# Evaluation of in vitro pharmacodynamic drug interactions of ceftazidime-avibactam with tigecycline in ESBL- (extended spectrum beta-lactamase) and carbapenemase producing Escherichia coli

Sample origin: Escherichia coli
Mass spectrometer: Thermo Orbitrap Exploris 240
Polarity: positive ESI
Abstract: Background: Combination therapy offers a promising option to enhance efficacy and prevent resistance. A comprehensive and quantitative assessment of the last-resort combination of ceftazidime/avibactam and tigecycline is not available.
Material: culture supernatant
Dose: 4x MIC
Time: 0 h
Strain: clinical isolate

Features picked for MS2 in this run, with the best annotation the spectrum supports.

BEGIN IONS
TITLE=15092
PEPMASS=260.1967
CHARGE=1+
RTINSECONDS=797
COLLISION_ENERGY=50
84.0807 999 C5H10N+
86.0964 247 C5H12N+
130.0864 137 C6H12NO2+
147.1131 121 C6H15N2O2+
129.1021 80 C6H13N2O+
52.9647 41
148.9920 40
END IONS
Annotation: Neutral formula C12H25N3O3 ([M+H]+); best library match H-Lys-Leu-OH, SMILES CC(C)CC(NC(=O)C(N)CCCCN)C(=O)O. Ambiguous: Lysyl-Isoleucine (CCC(C)C(NC(=O)C(N)CCCCN)C(=O)O) fits too. Belongs to Organic acids and derivatives / Carboxylic acids and derivatives.

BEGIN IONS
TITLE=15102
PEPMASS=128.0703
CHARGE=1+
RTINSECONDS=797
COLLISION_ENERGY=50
82.0650 999 C5H8N+
84.0806 721 C5H10N+
128.0706 423 precursor
55.0542 325 C4H7+
70.0650 66 C4H8N+
100.0761 65 C5H10NO+
56.0495 47 C3H6N+
END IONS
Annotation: The ion is C6H10NO2+. (p = 1.00)

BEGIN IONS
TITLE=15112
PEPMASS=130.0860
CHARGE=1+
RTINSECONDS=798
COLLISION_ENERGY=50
84.0806 999 C5H10N+
130.0861 272 precursor
END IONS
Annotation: The ion is C6H12NO2+. Class: Carboxylic acids and derivatives. Possibly formed in the source. (p = 1.00)

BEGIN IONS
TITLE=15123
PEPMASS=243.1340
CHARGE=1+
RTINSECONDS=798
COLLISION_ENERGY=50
98.0963 999 C6H12N+
84.0806 838 C5H10N+
70.0652 371 C4H8N+
98.0601 340 C5H8NO+
84.0444 171 C4H6NO+
86.0967 151 C5H12N+
226.1636 107
209.7681 101
184.9182 97
130.1147 96
END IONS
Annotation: The ion is C11H19N2O4+. (p = 0.99)

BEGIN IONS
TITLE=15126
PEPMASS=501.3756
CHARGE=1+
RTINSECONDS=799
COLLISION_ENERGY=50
84.0807 999 C5H10N+
129.1023 192 C6H13N2O+
86.0963 142 C5H12N+
70.0650 116 C4H8N+
195.8440 81
183.9981 74
124.1012 59
END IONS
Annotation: The ion is C24H49N6O5+. Class: Polypeptides. (p = 0.99)

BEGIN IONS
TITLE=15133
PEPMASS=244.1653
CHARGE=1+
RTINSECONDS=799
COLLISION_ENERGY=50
84.0807 999 C5H10N+
70.0650 318 C4H8N+
116.0704 61 C5H10NO2+
147.1129 45 C6H15N2O2+
END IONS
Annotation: C11H21N3O3, [M+H]+: Lysylproline or an isomer (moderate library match). NCCCCC(N)C(=O)N1CCCC1C(=O)O. (Organic acids and derivatives > Carboxylic acids and derivatives)

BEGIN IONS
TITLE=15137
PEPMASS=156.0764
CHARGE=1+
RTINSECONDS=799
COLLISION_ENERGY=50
110.0712 999 C5H8N3+ histidine immonium
83.0602 146 C4H7N2+ (piece *Cc1cnc[nH]1)
84.0804 98
93.0448 84 C5H5N2+
156.0766 78 precursor
95.0606 77 C5H7N2+
110.0967 61
82.0526 50
END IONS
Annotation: Neutral formula C6H9N3O2 ([M+H]+); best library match histidine, SMILES c1(CC(N)C(=O)O)cnc[nH]1. Class: Carboxylic acids and derivatives.

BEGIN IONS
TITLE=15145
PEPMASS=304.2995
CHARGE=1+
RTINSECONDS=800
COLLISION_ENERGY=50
91.0542 999 C7H7+
58.0650 416 C3H8N+
304.2985 289 precursor
212.2378 284 C14H30N+
70.0651 87 C4H8N+
84.0805 45 C5H10N+
END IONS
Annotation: [M]+ of C21H38N: Benzododecinium, CCCCCCCCCCCC[N+](C)(C)Cc1ccccc1, or an isomer much like it. Class: Benzene and substituted derivatives. (p = 0.96).
Ranked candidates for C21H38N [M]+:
Benzododecinium, CCCCCCCCCCCC[N+](C)(C)Cc1ccccc1 (0.96)
something else (0.04)

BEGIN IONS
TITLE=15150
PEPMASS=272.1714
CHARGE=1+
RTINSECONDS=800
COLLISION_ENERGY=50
70.0650 999 C4H8N+
272.1723 126 precursor
116.0707 120 C5H10NO2+
175.1184 101 C6H15N4O2+
60.0556 93
112.0867 84 C5H10N3+
213.1239 60 C10H17N2O3+
END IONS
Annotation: Likely formula C11H21N5O3 ([M+H]+, ion C11H22N5O3+). Class: Carboxylic acids and derivatives. (p = 0.99).
Ranked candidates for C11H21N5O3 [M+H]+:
NC(N)=NCCCC(N)C(=O)N1CCCC1C(=O)O (0.40)
Prolylarginine, N=C(N)NCCCC(NC(=O)C1CCCN1)C(=O)O (0.07)
something else (0.53)

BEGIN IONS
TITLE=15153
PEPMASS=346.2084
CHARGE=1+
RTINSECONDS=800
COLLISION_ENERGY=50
84.0807 999 C5H10N+
129.1024 432 C6H13N2O+
130.0862 366 C6H12NO2+
147.1129 300 C6H15N2O2+
101.0713 171 C4H9N2O+
129.0656 153 C5H9N2O2+
346.2089 134 precursor
218.1504 108 C9H20N3O3+
155.0827 107
332.9773 86
END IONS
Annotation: Likely formula C14H27N5O5 ([M+H]+, ion C14H28N5O5+). Class: Polypeptides. (p = 0.99).
Ranked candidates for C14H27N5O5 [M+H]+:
CC(N)C(=O)NCC(=O)NC(C)C(=O)NC(CCCCN)C(=O)O (in silico) (0.18)
something else (0.82)

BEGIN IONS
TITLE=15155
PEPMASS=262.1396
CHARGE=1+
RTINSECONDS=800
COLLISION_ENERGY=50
84.0807 999 C5H10N+
129.1022 211 C6H13N2O+
130.0863 199 C6H12NO2+
147.1127 156 C6H15N2O2+
74.0236 121 C2H4NO2+
245.1136 64 C10H17N2O5+
262.1391 46 precursor
70.0287 45 C3H4NO+
END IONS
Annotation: Likely formula C10H19N3O5 ([M+H]+, ion C10H20N3O5+). Class: Carboxylic acids and derivatives. (p = 1.00).
Ranked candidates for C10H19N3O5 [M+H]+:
Aspartylysine, NCCCCC(NC(=O)CC(N)C(=O)O)C(=O)O (0.48)
Alpha-Aspartyl-lysine, NCCCCC(NC(=O)C(N)CC(=O)O)C(=O)O (0.03)
something else (0.49)

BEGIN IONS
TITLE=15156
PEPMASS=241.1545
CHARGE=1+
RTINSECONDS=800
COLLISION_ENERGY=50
72.0807 999 C4H10N+
82.0651 556 C5H8N+
86.0963 530 C5H12N+
70.0652 367 C4H8N+
195.1494 291 C11H19N2O+
241.1531 269 precursor
72.0764 202
55.0545 190 C4H7+
129.1591 181
169.0707 174
208.2580 169
207.2094 161
END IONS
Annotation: Likely formula C12H20N2O3 ([M+H]+, ion C12H21N2O3+). Class: Carboxylic acids and derivatives. (p = 0.76)
